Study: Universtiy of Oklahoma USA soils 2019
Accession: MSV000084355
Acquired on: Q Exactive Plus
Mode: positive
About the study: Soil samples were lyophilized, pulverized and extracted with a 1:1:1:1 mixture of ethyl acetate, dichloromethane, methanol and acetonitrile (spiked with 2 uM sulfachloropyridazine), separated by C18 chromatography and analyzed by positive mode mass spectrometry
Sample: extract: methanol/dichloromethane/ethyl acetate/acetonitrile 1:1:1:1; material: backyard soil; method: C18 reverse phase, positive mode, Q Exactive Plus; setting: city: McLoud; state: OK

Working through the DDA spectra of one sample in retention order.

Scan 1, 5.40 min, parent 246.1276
- 56.9654 172
- 57.0706 511 [C4H9+]
- 58.0739 260
- 62.0607 339
- 63.0639 77
- 64.0649 74
- 71.0861 89
- 72.0894 66
- 84.9600 160
- 85.1015 67
- 86.1047 58
- 91.0545 1156 [C7H7+]
- 184.9404 72
- 193.9450 206
- 202.9513 97
- 246.1272 10000 [C18H16N+ (precursor)]
Identity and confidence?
The ion is C18H16N+.

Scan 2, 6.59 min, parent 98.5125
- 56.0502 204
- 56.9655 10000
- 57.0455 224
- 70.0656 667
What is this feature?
Unknown.

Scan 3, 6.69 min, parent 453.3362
- 57.0706 485 [C4H9+]
- 67.0549 1677 [C5H7+]
- 69.0704 1306 [C5H9+]
- 81.0703 6870 [C6H9+]
- 83.0859 770 [C6H11+]
- 93.0705 665 [C7H9+]
- 95.0858 10000 [C7H11+]
- 105.0700 468 [C8H9+]
- 107.0856 1552 [C8H11+]
- 109.1014 4482 [C8H13+]
- 119.0859 428 [C9H11+]
- 121.1011 815 [C9H13+]
- 123.1168 4177 [C9H15+]
- 137.1323 6270 [C10H17+]
- 151.1479 420 [C11H19+]
- 179.1787 1478 [C13H23+]
- 209.1327 792
- 227.1422 1151
- 257.1899 827 [C18H25O+]
- 273.1484 1022 [C17H21O3+]
- 407.3301 1962 [C29H43O+]
- 453.3367 3435 [C30H45O3+ (precursor)]
Best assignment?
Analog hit: Betulinic Acid | C=C(C)C1CCC2(C(=O)O)CCC3(C)C(CCC4C5(C)CCC(O)C(C)(C)C5CCC43C)C12 | [M+H-H2O]+ | delta +13.9793 | +O -H2. That gives C30H45O3+. Reads as CH2 oxidized to a carbonyl.

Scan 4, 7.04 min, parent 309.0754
- 56.9655 362
- 131.0492 704 [C9H7O+]
- 147.0436 460 [C9H7O2+]
- 159.0440 194
- 171.0440 425 [C11H7O2+]
- 179.0856 197
- 187.0388 3395 [C11H7O3+]
- 199.0386 750 [C12H7O3+]
- 207.0801 1132 [C15H11O+]
- 215.0336 6036 [C12H7O4+]
- 216.0412 873 [C12H8O4+•]
- 234.0662 280
- 235.0746 609
- 245.0599 703 [C17H9O2+]
- 253.0848 330
- 263.0697 7411 [C17H11O3+]
- 273.0543 382
- 274.0614 1071
- 281.0801 521 [C17H13O4+]
- 290.0567 736
- 291.0644 7178 [C18H11O4+]
- 309.0749 10000 [C18H13O5+ (precursor)]
Best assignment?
Ion C18H13O5+, likely [M+H]+ of C18H12O5; structure open.

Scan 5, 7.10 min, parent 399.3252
- 55.0548 1361 [C4H7+]
- 67.0546 1256 [C5H7+]
- 69.0703 1790 [C5H9+]
- 81.0704 5114 [C6H9+]
- 93.0702 3773 [C7H9+]
- 95.0858 10000 [C7H11+]
- 105.0701 2181 [C8H9+]
- 107.0857 5911 [C8H11+]
- 109.1012 3457 [C8H13+]
- 119.0858 2837 [C9H11+]
- 121.1014 4702 [C9H13+]
- 123.1168 1601 [C9H15+]
- 133.1015 2431 [C10H13+]
- 135.1167 5348 [C10H15+]
- 147.1164 2958 [C11H15+]
- 149.1326 2949 [C11H17+]
- 161.1322 1730 [C12H17+]
- 191.1792 9011 [C14H23+]
- 195.1384 1571 [C12H19O2+]
- 203.1789 1859 [C15H23+]
- 209.1533 3155 [C13H21O2+]
- 217.1944 1562
Identity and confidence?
Level 3: related to the [M+H-2H2O]+ ion of Obeticholic acid, CCC1C(O)C2C3CCC(C(C)CCC(=O)O)C3(C)CCC2C2(C)CCC(O)CC12, with +CH2 (+14.0157 Da). Ion formula C27H43O2+. Suggests one more CH2 (methylated form or homolog). Treat the relationship as a lead only.

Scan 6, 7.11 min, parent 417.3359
- 55.0549 1508 [C4H7+]
- 81.0703 3953 [C6H9+]
- 93.0705 5142 [C7H9+]
- 95.0859 9312 [C7H11+]
- 105.0702 3567 [C8H9+]
- 107.0857 10000 [C8H11+]
- 109.1012 5303 [C8H13+]
- 119.0855 4438 [C9H11+]
- 121.1013 8457 [C9H13+]
- 123.1169 2434 [C9H15+]
- 133.1010 3743 [C10H13+]
- 135.1167 7075 [C10H15+]
- 147.1163 4175 [C11H15+]
- 149.1321 3579 [C11H17+]
- 159.1165 4048 [C12H15+]
- 161.1323 3083 [C12H17+]
- 163.1477 3777 [C12H19+]
- 191.1793 7666 [C14H23+]
- 195.1377 3577 [C12H19O2+]
- 203.1793 3103 [C15H23+]
- 381.3154 3762 [C27H41O+]
- 399.3246 7427 [C27H43O2+]
What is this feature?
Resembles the [M+H-H2O]+ spectrum of ChenoDeoxyCholic acid (CC(CCC(=O)O)C1CCC2C3C(O)CC4CC(O)CCC4(C)C3CCC12C, m/z 375.2894); the precursor differs by +C3H6. Ion formula C27H45O3+. The formula is firmer than the structure.

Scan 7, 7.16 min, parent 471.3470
- 70.0866 2273
- 81.0703 2700 [C6H9+]
- 93.0701 2345 [C7H9+]
- 95.0859 4548 [C7H11+]
- 105.0701 5864 [C8H9+]
- 107.0857 3750 [C8H11+]
- 109.1014 1934 [C8H13+]
- 119.0857 10000 [C9H11+]
- 121.1015 3157 [C9H13+]
- 133.1011 4111 [C10H13+]
- 135.1168 3057 [C10H15+]
- 147.1166 2476 [C11H15+]
- 175.1478 4685 [C13H19+]
- 177.1635 1699 [C13H21+]
- 189.1637 9053 [C14H21+]
- 191.1788 4102 [C14H23+]
- 207.1753 3147
- 235.1691 6348 [C15H23O2+]
- 407.3290 1654
- 425.3410 3457 [C29H45O2+]
- 453.3365 2651 [C30H45O3+]
- 471.3454 4319 [C30H47O4+ (precursor)]
What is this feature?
Tentative: enoxolone (C30H46O4, [M+H]+), C12(C)CCC3(C)CCC(C)(C(=O)O)CC3C1=CC(=O)C1C3(C)CCC(O)C(C)(C)C3CCC12C, or a close isomer. The spectrum does not separate it from CC1(C(=O)O)CCC2(C)CCC3(C)C(=C2C1)CC(=O)C1C2(C)CCC(O)C(C)(C)C2CCC13C. Belongs to Lipids and lipid-like molecules > Prenol lipids.

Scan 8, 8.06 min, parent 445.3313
- 55.0550 1517 [C4H7+]
- 57.0706 1798
- 67.0549 767 [C5H7+]
- 69.0705 10000 [C5H9+]
- 81.0704 3267 [C6H9+]
- 83.0860 3733 [C6H11+]
- 93.0702 2289 [C7H9+]
- 95.0859 2942 [C7H11+]
- 105.0701 1509 [C8H9+]
- 107.0859 2505 [C8H11+]
- 119.0859 754 [C9H11+]
- 121.1010 814 [C9H13+]
- 131.0858 697 [C10H11+]
- 133.1013 819 [C10H13+]
- 135.1172 693 [C10H15+]
- 145.1011 870 [C11H13+]
- 159.1162 668 [C12H15+]
- 163.1121 650 [C11H15O+]
- 401.3035 853
- 409.3096 1716 [C28H41O2+]
- 427.3197 9565 [C28H43O3+]
- 445.3293 5337 [C28H45O4+ (precursor)]
Which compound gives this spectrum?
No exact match. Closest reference: ChenoDeoxyCholic acid, CC(CCC(=O)O)C1CCC2C3C(O)CC4CC(O)CCC4(C)C3CCC12C ([M+H-H2O]+ 375.2894), shifted by +70.0419 (+C4H6O). That gives C28H45O4+. The scaffold is a hypothesis.

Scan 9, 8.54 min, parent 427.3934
- 67.0548 2727 [C5H7+]
- 69.0705 3838 [C5H9+]
- 81.0704 6460 [C6H9+]
- 83.0860 1857 [C6H11+]
- 93.0703 4961 [C7H9+]
- 95.0859 10000 [C7H11+]
- 105.0701 1910 [C8H9+]
- 107.0857 7202 [C8H11+]
- 109.1014 7817 [C8H13+]
- 119.0857 2468 [C9H11+]
- 121.1013 4922 [C9H13+]
- 123.1169 4211 [C9H15+]
- 133.1012 1746 [C10H13+]
- 135.1168 4690 [C10H15+]
- 147.1167 1738 [C11H15+]
- 149.1324 4724 [C11H17+]
- 161.1323 2065 [C12H17+]
- 163.1479 3247 [C12H19+]
- 191.1794 4302 [C14H23+]
- 203.1790 1757 [C15H23+]
- 409.3828 2593 [C30H49+]
- 427.3938 3140 [C30H51O+ (precursor)]
Identity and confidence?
Ion C30H51O+, likely [M+H]+ of C30H50O; structure open. Class: Prenol lipids.
Structure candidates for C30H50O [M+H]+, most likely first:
- Friedelin, CC1C(=O)CCC2C1(C)CCC1C2(C)CCC2(C)C3CC(C)(C)CCC3(C)CCC12C 0.29
- Germanicol, CC1(C)C=C2C3CCC4C5(C)CCC(O)C(C)(C)C5CCC4(C)C3(C)CCC2(C)CC1 0.08
- CC1C(=O)CCC2C1(C)CCC1(C)C3(C)CCC4(C)CCC(C)(C)CC4C3CCC21C 0.05
- CC1CC(C)(C)CC2C1CCC1(C)C3CCC4(C)C(C)C(=O)CCC4C3(C)CCC21C 0.03
- something else 0.55

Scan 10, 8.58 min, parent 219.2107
- 55.0549 2273 [C4H7+]
- 57.0706 1465 [C4H9+]
- 67.0549 2383 [C5H7+]
- 69.0705 4624 [C5H9+]
- 79.0547 2976 [C6H7+]
- 81.0703 5205 [C6H9+]
- 82.9453 1702
- 83.0860 1786 [C6H11+]
- 91.0548 1254 [C7H7+]
- 93.0702 5513 [C7H9+]
- 95.0859 5010 [C7H11+]
- 97.1018 666 [C7H13+]
- 107.0857 9053 [C8H11+]
- 109.1013 6685 [C8H13+]
- 121.1012 5410 [C9H13+]
- 123.1168 5444 [C9H15+]
- 135.1167 5532 [C10H15+]
- 137.1320 2042 [C10H17+]
- 149.1324 5708 [C11H17+]
- 163.1477 5688 [C12H19+]
- 177.1643 732 [C13H21+]
- 219.2103 10000 [C16H27+ (precursor)]
Identity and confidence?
The ion is C16H27+.

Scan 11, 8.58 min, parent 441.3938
- 55.0550 2659 [C4H7+]
- 57.0342 1234 [C3H5O+]
- 57.0706 3508 [C4H9+]
- 67.0548 1014 [C5H7+]
- 69.0704 3674 [C5H9+]
- 71.0861 1917 [C5H11+]
- 81.0703 2185 [C6H9+]
- 83.0859 2581 [C6H11+]
- 85.1017 1108 [C6H13+]
- 93.0702 820 [C7H9+]
- 95.0858 1742 [C7H11+]
- 97.0653 580 [C6H9O+]
- 97.1014 1807 [C7H13+]
- 107.0859 750 [C8H11+]
- 109.1014 1257 [C8H13+]
- 111.1172 601 [C8H15+]
- 121.1011 1097 [C9H13+]
- 135.1166 804 [C10H15+]
- 149.1321 687 [C11H17+]
- 349.3458 1251 [C24H45O+]
- 423.3845 1393 [C27H51O3+]
- 441.3932 10000 [C27H53O4+ (precursor)]
What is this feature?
The ion is C27H53O4+. Class: Glycerolipids.

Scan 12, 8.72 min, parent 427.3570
- 67.0549 1017 [C5H7+]
- 69.0705 1672 [C5H9+]
- 81.0704 3562 [C6H9+]
- 93.0703 2373 [C7H9+]
- 95.0858 3931 [C7H11+]
- 105.0700 1188 [C8H9+]
- 107.0858 3259 [C8H11+]
- 109.1013 3013 [C8H13+]
- 119.0856 1454 [C9H11+]
- 121.1013 2544 [C9H13+]
- 123.1170 1503 [C9H15+]
- 133.1011 1042 [C10H13+]
- 135.1169 2307 [C10H15+]
- 149.0961 1217 [C10H13O+]
- 149.1325 2043 [C11H17+]
- 161.1325 1204 [C12H17+]
- 163.1479 1835 [C12H19+]
- 167.0340 1105
- 177.1640 1552 [C13H21+]
- 189.1640 941 [C14H21+]
- 191.1794 1163 [C14H23+]
- 427.3567 10000 [C29H47O2+ (precursor)]
Annotation?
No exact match. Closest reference: Allobetulin, CC1(C)CCC23CCC4(C)C(CCC5C6(C)CCC(O)C(C)(C)C6CCC54C)C2C1OC3 ([M+H-H2O]+ 425.3778), shifted by +1.9793 (+O -CH2). That gives C29H47O2+. The formula is firmer than the structure.

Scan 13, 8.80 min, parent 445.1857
- 55.0548 320
- 69.0703 255
- 83.0496 2203 [C5H7O+]
- 95.0857 341
- 107.0494 10000 [C7H7O+]
- 133.1010 203
- 149.0595 246
- 159.0803 677 [C11H11O+]
- 173.0810 219
- 279.1219 3684 [C15H19O5+]
- 415.1741 812 [C23H27O7+]
What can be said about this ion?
Best ion formula, uncertain: C24H29O8+.

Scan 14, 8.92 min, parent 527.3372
- 91.0546 4146 [C7H7+]
- 104.0626 209
- 105.0702 1819 [C8H9+]
- 133.1012 10000 [C10H13+]
- 147.0801 900 [C10H11O+]
- 163.1115 1708 [C11H15O+]
Which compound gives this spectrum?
Best ion formula, uncertain: C32H47O6+.

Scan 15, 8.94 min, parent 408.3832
- 55.0550 3723 [C4H7+]
- 57.0706 10000 [C4H9+]
- 67.0549 2568 [C5H7+]
- 69.0705 7896 [C5H9+]
- 71.0861 8999 [C5H11+]
- 81.0704 4612 [C6H9+]
- 83.0860 4927 [C6H11+]
- 85.1016 5625 [C6H13+]
- 93.0706 2966 [C7H9+]
- 95.0860 4553 [C7H11+]
- 97.0650 1769 [C6H9O+]
- 97.1016 4741 [C7H13+]
- 107.0857 2605 [C8H11+]
- 109.1013 2817 [C8H13+]
- 121.1012 2778 [C9H13+]
- 125.0963 1736 [C8H13O+]
- 135.1169 3782 [C10H15+]
- 149.1325 2263 [C11H17+]
- 153.1277 1043 [C10H17O+]
- 163.1484 1995 [C12H19+]
- 331.3348 3306
- 349.3457 5190
What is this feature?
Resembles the [M+H]+ spectrum of FA 22:1 amide (m/z 338.3417); the precursor differs by +C4H6O. Formula C26H49NO2, [M+H]+. The scaffold is a hypothesis.

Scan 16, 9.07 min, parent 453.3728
- 67.0548 1571 [C5H7+]
- 69.0706 1674 [C5H9+]
- 81.0704 7056 [C6H9+]
- 83.0861 704 [C6H11+]
- 95.0859 10000 [C7H11+]
- 105.0702 972 [C8H9+]
- 107.0857 794 [C8H11+]
- 109.1013 3196 [C8H13+]
- 119.0855 1847 [C9H11+]
- 121.1013 1615 [C9H13+]
- 123.1170 2375 [C9H15+]
- 133.1010 803 [C10H13+]
- 137.1326 4270 [C10H17+]
- 159.1170 655 [C12H15+]
- 175.1482 1620 [C13H19+]
- 189.1637 773 [C14H21+]
- 199.1482 627 [C15H19+]
- 201.1638 620 [C15H21+]
- 203.1793 641 [C15H23+]
- 215.1794 793 [C16H23+]
- 243.2103 1550 [C18H27+]
- 393.3500 3044
Best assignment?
The ion is C31H49O2+.

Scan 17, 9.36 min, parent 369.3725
- 55.0550 2922 [C4H7+]
- 57.0341 400 [C3H5O+]
- 57.0706 5122 [C4H9+]
- 67.0548 4094 [C5H7+]
- 69.0704 3484 [C5H9+]
- 70.9551 462
- 70.9585 930
- 71.0497 594 [C4H7O+]
- 71.0860 2235 [C5H11+]
- 81.0704 7261 [C6H9+]
- 83.0860 4539 [C6H11+]
- 85.1017 637 [C6H13+]
- 95.0858 10000 [C7H11+]
- 97.1014 4109 [C7H13+]
- 109.1014 5537 [C8H13+]
- 111.1169 1633 [C8H15+]
- 123.1169 1808 [C9H15+]
- 125.1323 510 [C9H17+]
- 137.1326 737 [C10H17+]
- 151.1481 412 [C11H19+]
- 333.3506 1654 [C24H45+]
- 351.3617 1692 [C24H47O+]
Identity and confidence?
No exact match. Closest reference: FA 22:1 ([M+H]+ 339.3258), shifted by +30.0470 (+C2H6). Likely C24H48O2, observed as [M+H]+. Treat the relationship as a lead only.

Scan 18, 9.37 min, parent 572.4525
- 57.0705 1106 [C4H9+]
- 58.0657 202
- 60.0451 252
- 70.0657 2465 [C4H8N+]
- 71.0862 256
- 88.0760 2659 [C4H10NO+]
- 102.0917 2627 [C5H12NO+]
- 171.0139 297
- 270.2786 10000 [C17H36NO+]
- 572.4539 9131 [C32H62NO7+ (precursor)]
Which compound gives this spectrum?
Level 4: C32H62NO7+.

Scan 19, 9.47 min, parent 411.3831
- 55.0548 3628 [C4H7+]
- 57.0705 4133 [C4H9+]
- 67.0547 3523 [C5H7+]
- 69.0704 4854 [C5H9+]
- 71.0862 2820 [C5H11+]
- 81.0704 9033 [C6H9+]
- 83.0859 6226 [C6H11+]
- 93.0704 732 [C7H9+]
- 95.0859 10000 [C7H11+]
- 97.1015 5903 [C7H13+]
- 109.1011 5493 [C8H13+]
- 111.1172 2244 [C8H15+]
- 119.0856 558 [C9H11+]
- 121.1015 855 [C9H13+]
- 123.1173 2759 [C9H15+]
- 125.1328 619 [C9H17+]
- 135.1170 949 [C10H15+]
- 270.0544 598
- 306.7225 563
- 308.7696 531
- 357.3499 1005
- 375.3614 2854 [C26H47O+]
Identity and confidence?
The ion is C26H51O3+.

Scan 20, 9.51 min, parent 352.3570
- 55.0549 1428 [C4H7+]
- 57.0705 2598 [C4H9+]
- 67.0550 841 [C5H7+]
- 69.0704 4797 [C5H9+]
- 71.0861 1035 [C5H11+]
- 81.0703 3013 [C6H9+]
- 83.0858 2355 [C6H11+]
- 85.1016 872 [C6H13+]
- 95.0861 2029 [C7H11+]
- 97.1013 2410 [C7H13+]
- 109.1012 1249 [C8H13+]
- 111.0803 623 [C7H11O+]
- 119.1436 545
- 121.1014 1054 [C9H13+]
- 148.9946 556
- 217.7568 629
- 302.3584 706
- 317.3215 735 [C23H41+]
- 335.3300 1146 [C23H43O+]
- 352.3575 10000 [C23H46NO+ (precursor)]
Best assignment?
The ion is C23H46NO+. Class: Fatty Acyls.

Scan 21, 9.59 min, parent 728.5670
- 55.0550 1339 [C4H7+]
- 56.0502 1104 [C3H6N+]
- 67.0548 1219 [C5H7+]
- 69.0705 2356 [C5H9+]
- 79.0547 1676 [C6H7+]
- 81.0705 1157 [C6H9+]
- 83.0858 1154 [C6H11+]
- 91.0546 1100 [C7H7+]
- 93.0703 1355 [C7H9+]
- 94.0656 1202 [C6H8N+]
- 95.0859 1053 [C7H11+]
- 96.0810 1860 [C6H10N+]
- 105.0703 1265 [C8H9+]
- 107.0856 942 [C8H11+]
- 108.0810 1680 [C7H10N+]
- 119.0855 1188 [C9H11+]
- 133.1013 957 [C10H13+]
- 259.2415 1779 [C19H31+]
- 276.2681 10000 [C19H34N+]
- 368.3159 1321 [C22H42NO3+]
- 530.4922 3599 [C35H64NO2+]
- 548.5021 2035 [C35H66NO3+]
Annotation?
Ion C41H78NO9+, likely [M+H]+ of C41H77NO9; structure open. Class: Sphingolipids.

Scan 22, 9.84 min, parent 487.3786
- 57.0704 2686 [C4H9+]
- 71.0862 2014 [C5H11+]
- 129.0698 1812 [C10H9+]
- 143.0855 698 [C11H11+]
- 155.0854 1620 [C12H11+]
- 157.1010 5425 [C12H13+]
- 171.1167 1820 [C13H15+]
- 181.1006 3269 [C14H13+]
- 199.1114 8618 [C14H15O+]
- 217.1223 5093 [C14H17O2+]
- 227.1054 593
- 245.1166 10000 [C15H17O3+]
- 263.1277 694 [C15H19O4+]
- 329.2463 751
- 357.2421 525 [C23H33O3+]
- 375.2506 413
What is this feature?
Best ion formula, uncertain: C31H51O4+.

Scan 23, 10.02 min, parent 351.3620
- 56.8895 310
- 57.0706 10000 [C4H9+]
- 62.9460 333
- 69.0704 687 [C5H9+]
- 71.0859 660 [C5H11+]
- 83.0862 338
- 97.1015 676 [C7H13+]
- 101.0602 349
- 109.1016 1530 [C8H13+]
- 110.0713 637
- 123.1169 662 [C9H15+]
- 125.1324 2255 [C9H17+]
- 127.1117 707 [C8H15O+]
- 141.1271 1764 [C9H17O+]
- 165.1636 782 [C12H21+]
- 231.8906 498
- 241.1186 382
- 267.1360 431
- 309.7586 370
- 351.3613 8633 [C24H47O+ (precursor)]
What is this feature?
Best ion formula, uncertain: C24H47O+. This ion alone may not settle the call.
